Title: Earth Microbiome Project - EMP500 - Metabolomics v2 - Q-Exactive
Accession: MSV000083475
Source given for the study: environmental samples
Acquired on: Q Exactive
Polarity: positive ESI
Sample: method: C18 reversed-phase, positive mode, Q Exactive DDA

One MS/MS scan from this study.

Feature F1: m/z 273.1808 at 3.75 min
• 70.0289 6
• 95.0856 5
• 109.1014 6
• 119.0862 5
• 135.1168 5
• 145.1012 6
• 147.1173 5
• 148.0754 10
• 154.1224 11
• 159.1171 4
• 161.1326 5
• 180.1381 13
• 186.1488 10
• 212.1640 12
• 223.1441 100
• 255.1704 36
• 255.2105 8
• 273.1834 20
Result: Likely formula C13H24N2O4 ([M+H]+, ion C13H25N2O4+). Confidence 0.80.
Structure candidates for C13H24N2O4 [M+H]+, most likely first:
- COC(CN)C(=O)NCC1(CC(=O)O)CCCCC1, p=0.05
- COCCNC(=O)NCC1(CC(=O)O)CCCCC1, p=0.05
- something else, p=0.90
Peaks:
- 70.0289 C3H4NO+
- 95.0856 C7H11+ loss of C6H14N2O4
- 109.1014 C8H13+ loss of C5H12N2O4
- 119.0862 C9H11+ loss of C4H14N2O4
- 145.1012 C11H13+ loss of C2H12N2O4
- 147.1173 C11H15+ loss of C2H10N2O4
- 148.0754 C9H10NO+ loss of C4H15NO3
- 154.1224 C9H16NO+ loss of C4H9NO3
- 159.1171 C12H15+ loss of CH10N2O4
- 161.1326 C12H17+ loss of CH8N2O4
- 180.1381 C11H18NO+ loss of C2H7NO3
- 186.1488 C10H20NO2+ loss of C3H5NO2
- 212.1640 C12H22NO2+ loss of CH3NO2
- 223.1441 C12H19N2O2+ loss of CH6O2
- 255.1704 C13H23N2O3+ loss of H2O
- 273.1834 C13H25N2O4+ (precursor)
